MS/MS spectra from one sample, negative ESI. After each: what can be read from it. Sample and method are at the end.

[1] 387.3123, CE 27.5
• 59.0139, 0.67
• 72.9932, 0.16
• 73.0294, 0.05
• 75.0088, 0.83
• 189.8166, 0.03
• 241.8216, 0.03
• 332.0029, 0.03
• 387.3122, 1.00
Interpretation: Ion C22H43O5-, likely [M-H]- of C22H44O5; structure open.
Peak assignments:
- 59.0139: C2H3O2-
- 72.9932: C2HO3-
- 73.0294: C3H5O2-
- 75.0088: C2H3O3-
- 387.3122: C22H43O5- (precursor)
Ranked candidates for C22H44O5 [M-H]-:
- 8% 2-[2-(2-hexadecoxyethoxy)ethoxy]acetic acid, CCCCCCCCCCCCCCCCOCCOCCOCC(=O)O
- 5% CCCCCCCCCCCCCCCCCC(O)CC(O)C(O)C(=O)O (in silico)
- 87% other

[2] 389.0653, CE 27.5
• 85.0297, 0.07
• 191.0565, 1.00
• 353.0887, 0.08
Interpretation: Chlorogenic Acid, O=C(C=Cc1ccc(O)c(O)c1)OC1CC(O)(C(=O)O)CC(O)C1O or a close isomer (C16H18O9, [M+Cl]-).
Peak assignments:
- 85.0297: C4H5O2-
- 191.0565: C7H11O6-
- 353.0887: C16H17O9- loss of HCl
Ranked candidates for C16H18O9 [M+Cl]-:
- 34% Chlorogenic Acid, O=C(C=Cc1ccc(O)c(O)c1)OC1CC(O)(C(=O)O)CC(O)C1O
- 29% 1-Caffeoylquinic acid, O=C(C=Cc1ccc(O)c(O)c1)OC1(C(=O)O)CC(O)C(O)C(O)C1
- 6% CC1(C(=O)O)CC(O)C(O)C(OC(=O)C=Cc2ccc(O)c(O)c2)O1
- 5% Cryptochlorogenic acid, O=C(C=Cc1ccc(O)c(O)c1)OC1C(O)CC(O)(C(=O)O)CC1O
- 4% O=C(C=Cc1ccc(O)c(O)c1)OC(=O)C1(O)CC(O)C(O)C(O)C1
- 22% other

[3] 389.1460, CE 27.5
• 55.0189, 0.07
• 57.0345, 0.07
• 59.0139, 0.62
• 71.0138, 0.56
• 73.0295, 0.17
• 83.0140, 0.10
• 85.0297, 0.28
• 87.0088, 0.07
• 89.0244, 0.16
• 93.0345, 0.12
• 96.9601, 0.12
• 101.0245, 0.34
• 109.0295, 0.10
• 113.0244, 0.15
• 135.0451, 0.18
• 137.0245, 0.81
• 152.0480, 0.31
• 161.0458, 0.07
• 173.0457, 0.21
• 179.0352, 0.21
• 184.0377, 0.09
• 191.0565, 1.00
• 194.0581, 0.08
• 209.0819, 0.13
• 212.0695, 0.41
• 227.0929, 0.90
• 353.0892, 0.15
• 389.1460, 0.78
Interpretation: Ion C17H25O10-, likely [M-H]- of C17H26O10; structure open.
Peak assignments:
- 55.0189: C3H3O-
- 57.0345: C3H5O-
- 59.0139: C2H3O2-
- 71.0138: C3H3O2-
- 73.0295: C3H5O2-
- 83.0140: C4H3O2-
- 85.0297: C4H5O2-
- 87.0088: C3H3O3-
- 89.0244: C3H5O3-
- 93.0345: C6H5O-
- 101.0245: C4H5O3-
- 109.0295: C6H5O2-
- 113.0244: C5H5O3-
- 135.0451: C8H7O2-
- 137.0245: C7H5O3-
- 152.0480: C8H8O3-•
- 161.0458: C6H9O5-
- 173.0457: C7H9O5-
- 179.0352: C9H7O4-
- 191.0565: C7H11O6-
- 209.0819: C11H13O4-
- 212.0695: C10H12O5-•
- 227.0929: C11H15O5-
- 389.1460: C17H25O10- (precursor)
Ranked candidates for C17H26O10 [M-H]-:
- 21% COc1cc(CC(O)COC2OC(CO)C(O)C(O)C2O)cc(OC)c1O
- 7% Todatriol glucoside, COc1cc(CC(O)COC2OC(CO)C(O)C(O)C2O)cc(O)c1OC
- 72% other

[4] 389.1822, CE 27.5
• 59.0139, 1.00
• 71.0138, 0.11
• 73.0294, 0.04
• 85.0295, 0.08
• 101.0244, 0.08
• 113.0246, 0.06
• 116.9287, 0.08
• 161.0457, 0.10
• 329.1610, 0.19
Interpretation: Ion formula C18H29O9-; adduct and structure open.
Peak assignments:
- 59.0139: C2H3O2-
- 71.0138: C3H3O2-
- 85.0295: C4H5O2-
- 101.0244: C4H5O3-
- 113.0246: C5H5O3-
- 161.0457: C6H9O5-
- 329.1610: C16H25O7- loss of C2H4O2

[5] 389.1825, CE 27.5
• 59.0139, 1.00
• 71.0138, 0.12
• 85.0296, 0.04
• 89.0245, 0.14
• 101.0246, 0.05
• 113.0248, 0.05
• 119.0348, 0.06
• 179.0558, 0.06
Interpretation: Ion formula C18H29O9-; adduct and structure open.
Peak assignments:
- 59.0139: C2H3O2-
- 71.0138: C3H3O2-
- 85.0296: C4H5O2-
- 89.0245: C3H5O3-
- 101.0246: C4H5O3-
- 113.0248: C5H5O3-
- 119.0348: C4H7O4-
- 179.0558: C6H11O6-

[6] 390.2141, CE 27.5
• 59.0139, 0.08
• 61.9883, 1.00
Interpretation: Ion formula C18H32NO8-; adduct and structure open.
Peak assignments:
- 59.0139: C2H3O2-

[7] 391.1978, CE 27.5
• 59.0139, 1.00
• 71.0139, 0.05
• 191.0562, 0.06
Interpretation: Ion formula C18H31O9-; adduct and structure open.
Peak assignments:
- 59.0139: C2H3O2-
- 71.0139: C3H3O2-
- 191.0562: C7H11O6-

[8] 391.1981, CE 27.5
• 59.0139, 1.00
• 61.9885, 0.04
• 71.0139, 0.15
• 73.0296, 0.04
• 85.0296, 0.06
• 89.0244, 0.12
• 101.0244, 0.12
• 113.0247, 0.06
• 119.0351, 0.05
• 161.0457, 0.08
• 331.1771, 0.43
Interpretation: Ion formula C18H31O9-; adduct and structure open. Likely class: Fatty Acyls.
Peak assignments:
- 59.0139: C2H3O2-
- 71.0139: C3H3O2-
- 73.0296: C3H5O2-
- 85.0296: C4H5O2-
- 89.0244: C3H5O3-
- 101.0244: C4H5O3-
- 113.0247: C5H5O3-
- 119.0351: C4H7O4-
- 161.0457: C6H9O5-
- 331.1771: C16H27O7- loss of C2H4O2

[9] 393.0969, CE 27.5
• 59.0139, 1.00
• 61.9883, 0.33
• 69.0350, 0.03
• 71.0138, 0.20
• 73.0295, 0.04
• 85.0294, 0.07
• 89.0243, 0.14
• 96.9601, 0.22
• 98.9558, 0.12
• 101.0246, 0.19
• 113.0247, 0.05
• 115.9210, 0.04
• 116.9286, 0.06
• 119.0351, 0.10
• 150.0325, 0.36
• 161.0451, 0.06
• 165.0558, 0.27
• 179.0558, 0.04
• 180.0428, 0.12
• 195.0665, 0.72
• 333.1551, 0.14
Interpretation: Ion formula C16H22ClO9-; adduct and structure open.
Peak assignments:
- 59.0139: C2H3O2-
- 71.0138: C3H3O2-
- 73.0295: C3H5O2-
- 85.0294: C4H5O2-
- 89.0243: C3H5O3-
- 101.0246: C4H5O3-
- 113.0247: C5H5O3-
- 119.0351: C4H7O4-
- 150.0325: C8H6O3-•
- 161.0451: C6H9O5-
- 165.0558: C9H9O3-
- 179.0558: C6H11O6-
- 180.0428: C9H8O4-•
- 195.0665: C10H11O4-

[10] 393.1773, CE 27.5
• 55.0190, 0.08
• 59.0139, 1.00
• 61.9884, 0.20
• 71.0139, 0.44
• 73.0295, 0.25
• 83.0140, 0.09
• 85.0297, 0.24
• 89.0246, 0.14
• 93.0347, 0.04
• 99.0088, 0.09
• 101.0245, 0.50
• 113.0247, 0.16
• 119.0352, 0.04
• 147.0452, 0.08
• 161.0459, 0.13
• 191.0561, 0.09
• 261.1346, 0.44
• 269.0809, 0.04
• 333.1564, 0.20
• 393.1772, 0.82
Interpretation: Ion formula C17H29O10-; adduct and structure open. Likely class: Fatty Acyls.
Peak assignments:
- 55.0190: C3H3O-
- 59.0139: C2H3O2-
- 71.0139: C3H3O2-
- 73.0295: C3H5O2-
- 83.0140: C4H3O2-
- 85.0297: C4H5O2-
- 89.0246: C3H5O3-
- 93.0347: C6H5O-
- 99.0088: C4H3O3-
- 101.0245: C4H5O3-
- 113.0247: C5H5O3-
- 147.0452: C9H7O2-
- 161.0459: C6H9O5-
- 191.0561: C7H11O6-
- 261.1346: C12H21O6-
- 333.1564: C15H25O8- loss of C2H4O2
- 393.1772: C17H29O10- (precursor)

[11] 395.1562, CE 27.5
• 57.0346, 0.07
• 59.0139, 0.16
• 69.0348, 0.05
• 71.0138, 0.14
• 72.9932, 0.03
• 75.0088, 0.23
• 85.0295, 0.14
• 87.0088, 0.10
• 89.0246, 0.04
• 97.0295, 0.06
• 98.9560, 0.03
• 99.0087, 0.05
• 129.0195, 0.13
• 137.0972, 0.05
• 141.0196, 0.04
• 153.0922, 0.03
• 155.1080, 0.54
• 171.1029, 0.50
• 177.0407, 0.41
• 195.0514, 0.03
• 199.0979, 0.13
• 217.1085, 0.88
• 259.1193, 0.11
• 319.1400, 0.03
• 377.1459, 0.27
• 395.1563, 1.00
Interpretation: Ion formula C16H27O11-; adduct and structure open.
Peak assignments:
- 57.0346: C3H5O-
- 59.0139: C2H3O2-
- 69.0348: C4H5O-
- 71.0138: C3H3O2-
- 75.0088: C2H3O3-
- 85.0295: C4H5O2-
- 87.0088: C3H3O3-
- 89.0246: C3H5O3-
- 97.0295: C5H5O2-
- 99.0087: C4H3O3-
- 129.0195: C5H5O4-
- 137.0972: C9H13O-
- 141.0196: C6H5O4-
- 155.1080: C9H15O2-
- 171.1029: C9H15O3-
- 177.0407: C6H9O6-
- 199.0979: C10H15O4-
- 217.1085: C10H17O5-
- 259.1193: C12H19O6-
- 377.1459: C16H25O10- loss of H2O
- 395.1563: C16H27O11- (precursor)

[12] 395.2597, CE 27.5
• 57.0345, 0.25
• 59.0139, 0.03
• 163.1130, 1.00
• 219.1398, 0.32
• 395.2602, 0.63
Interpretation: Ion C26H35O3-, likely [M-H]- of C26H36O3; structure open. Likely class: Benzene and substituted derivatives.
Peak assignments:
- 57.0345: C3H5O-
- 163.1130: C11H15O-
- 219.1398: C14H19O2-
- 395.2602: C26H35O3- (precursor)

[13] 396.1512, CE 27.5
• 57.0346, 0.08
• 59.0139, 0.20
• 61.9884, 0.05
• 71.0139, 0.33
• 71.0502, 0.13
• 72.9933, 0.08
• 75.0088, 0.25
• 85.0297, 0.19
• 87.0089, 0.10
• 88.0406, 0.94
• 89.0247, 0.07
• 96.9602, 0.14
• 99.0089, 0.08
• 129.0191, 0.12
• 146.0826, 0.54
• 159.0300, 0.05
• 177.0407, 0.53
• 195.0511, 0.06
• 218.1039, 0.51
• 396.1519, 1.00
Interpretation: Ion formula C15H26NO11-; adduct and structure open.
Peak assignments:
- 57.0346: C3H5O-
- 59.0139: C2H3O2-
- 71.0139: C3H3O2-
- 71.0502: C4H7O-
- 72.9933: C2HO3-
- 75.0088: C2H3O3-
- 85.0297: C4H5O2-
- 87.0089: C3H3O3-
- 88.0406: C3H6NO2-
- 89.0247: C3H5O3-
- 99.0089: C4H3O3-
- 129.0191: C5H5O4-
- 146.0826: C6H12NO3-
- 159.0300: C6H7O5-
- 177.0407: C6H9O6-
- 195.0511: C6H11O7-
- 218.1039: C9H16NO5-
- 396.1519: C15H26NO11- (precursor)

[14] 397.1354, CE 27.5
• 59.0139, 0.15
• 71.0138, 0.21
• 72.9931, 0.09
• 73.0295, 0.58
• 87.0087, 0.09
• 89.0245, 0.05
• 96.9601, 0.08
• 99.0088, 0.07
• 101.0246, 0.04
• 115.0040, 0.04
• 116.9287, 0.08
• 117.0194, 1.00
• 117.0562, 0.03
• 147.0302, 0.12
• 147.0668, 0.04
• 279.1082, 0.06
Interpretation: Tentative composition C15H25O12-.
Peak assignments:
- 59.0139: C2H3O2-
- 71.0138: C3H3O2-
- 72.9931: C2HO3-
- 73.0295: C3H5O2-
- 87.0087: C3H3O3-
- 89.0245: C3H5O3-
- 99.0088: C4H3O3-
- 117.0194: C4H5O4-
- 147.0302: C5H7O5-
- 279.1082: C11H19O8-

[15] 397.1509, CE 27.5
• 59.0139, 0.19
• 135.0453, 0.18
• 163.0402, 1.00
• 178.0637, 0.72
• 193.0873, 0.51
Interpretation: Ion C19H25O9-, likely [M-H]- of C19H26O9; structure open.
Peak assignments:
- 59.0139: C2H3O2-
- 135.0453: C8H7O2-
- 163.0402: C9H7O3-
- 178.0637: C10H10O3-•
- 193.0873: C11H13O3-

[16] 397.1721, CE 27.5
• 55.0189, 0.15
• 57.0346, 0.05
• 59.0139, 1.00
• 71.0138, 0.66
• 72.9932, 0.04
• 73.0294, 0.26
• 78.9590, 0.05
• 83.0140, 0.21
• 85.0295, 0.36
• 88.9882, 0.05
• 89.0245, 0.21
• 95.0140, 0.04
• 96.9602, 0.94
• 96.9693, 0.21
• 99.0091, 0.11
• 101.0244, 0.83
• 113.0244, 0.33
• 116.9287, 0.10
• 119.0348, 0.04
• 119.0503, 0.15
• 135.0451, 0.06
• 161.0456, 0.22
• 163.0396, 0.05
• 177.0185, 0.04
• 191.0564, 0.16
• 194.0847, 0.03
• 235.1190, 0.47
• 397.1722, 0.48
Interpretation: Ion formula C16H29O11-; adduct and structure open.
Peak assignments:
- 55.0189: C3H3O-
- 57.0346: C3H5O-
- 59.0139: C2H3O2-
- 71.0138: C3H3O2-
- 73.0294: C3H5O2-
- 83.0140: C4H3O2-
- 85.0295: C4H5O2-
- 88.9882: C2HO4-
- 89.0245: C3H5O3-
- 99.0091: C4H3O3-
- 101.0244: C4H5O3-
- 113.0244: C5H5O3-
- 119.0503: C8H7O-
- 135.0451: C8H7O2-
- 161.0456: C6H9O5-
- 163.0396: C9H7O3-
- 191.0564: C7H11O6-
- 235.1190: C10H19O6-
- 397.1722: C16H29O11- (precursor)

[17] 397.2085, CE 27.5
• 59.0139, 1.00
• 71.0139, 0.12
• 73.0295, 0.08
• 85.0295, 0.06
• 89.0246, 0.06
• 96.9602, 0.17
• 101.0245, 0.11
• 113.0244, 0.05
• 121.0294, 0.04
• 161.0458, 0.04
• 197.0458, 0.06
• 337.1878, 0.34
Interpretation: Ion formula C17H33O10-; adduct and structure open.
Peak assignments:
- 59.0139: C2H3O2-
- 71.0139: C3H3O2-
- 73.0295: C3H5O2-
- 85.0295: C4H5O2-
- 89.0246: C3H5O3-
- 101.0245: C4H5O3-
- 113.0244: C5H5O3-
- 121.0294: C7H5O2-
- 197.0458: C9H9O5-
- 337.1878: C15H29O8- loss of C2H4O2

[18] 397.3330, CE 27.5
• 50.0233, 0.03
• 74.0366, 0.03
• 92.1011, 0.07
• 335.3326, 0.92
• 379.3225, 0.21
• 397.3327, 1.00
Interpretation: Ion C24H45O4-, likely [M-H]- of C24H46O4; structure open. Likely class: Fatty Acyls.
Peak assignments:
- 335.3326: C23H43O- loss of CH2O3
- 379.3225: C24H43O3- loss of H2O
- 397.3327: C24H45O4- (precursor)
Ranked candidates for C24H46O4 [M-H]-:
- 27% Tetracosanedioic acid, O=C(O)CCCCCCCCCCCCCCCCCCCCCCC(=O)O
- 73% other

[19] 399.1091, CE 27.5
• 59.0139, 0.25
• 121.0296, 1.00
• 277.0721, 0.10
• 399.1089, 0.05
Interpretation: Ion C21H19O8-, likely [M-H]- of C21H20O8; structure open.
Peak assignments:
- 59.0139: C2H3O2-
- 121.0296: C7H5O2-
- 277.0721: C14H13O6-
- 399.1089: C21H19O8- (precursor)

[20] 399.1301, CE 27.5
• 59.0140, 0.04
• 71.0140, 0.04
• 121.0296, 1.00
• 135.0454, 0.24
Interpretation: Ion C18H23O10-, likely [M-H]- of C18H24O10; structure open.
Peak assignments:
- 59.0140: C2H3O2-
- 121.0296: C7H5O2-
- 135.0454: C8H7O2-

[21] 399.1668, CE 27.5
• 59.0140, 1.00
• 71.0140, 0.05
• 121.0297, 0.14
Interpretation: Ion formula C19H27O9-; adduct and structure open.
Peak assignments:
- 59.0140: C2H3O2-
- 71.0140: C3H3O2-
- 121.0297: C7H5O2-

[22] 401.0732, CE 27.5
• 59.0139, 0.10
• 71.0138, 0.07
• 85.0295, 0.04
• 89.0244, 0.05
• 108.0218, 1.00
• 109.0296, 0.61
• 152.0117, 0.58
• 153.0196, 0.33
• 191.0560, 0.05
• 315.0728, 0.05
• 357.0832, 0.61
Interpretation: Ion C16H17O12-, likely [M-H]- of C16H18O12; structure open.
Peak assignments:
- 59.0139: C2H3O2-
- 71.0138: C3H3O2-
- 85.0295: C4H5O2-
- 89.0244: C3H5O3-
- 108.0218: C6H4O2-•
- 109.0296: C6H5O2-
- 152.0117: C7H4O4-•
- 153.0196: C7H5O4-
- 191.0560: C7H11O6-
- 315.0728: C13H15O9- loss of C3H2O3
- 357.0832: C15H17O10- loss of CO2
Ranked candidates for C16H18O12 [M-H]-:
- 11% O=C(O)CC(=O)OCC1OC(Oc2ccc(O)c(C(=O)O)c2)C(O)C(O)C1O (in silico)
- 3% O=C(O)CC(=O)OCC1OC(Oc2ccc(O)cc2C(=O)O)C(O)C(O)C1O (in silico)
- 86% other

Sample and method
Organism listed for the study: Prunus persica
Acquired on: Q Exactive
Dataset: Reference metabolome of Prunus persica, several tissues, redundant spectra removed
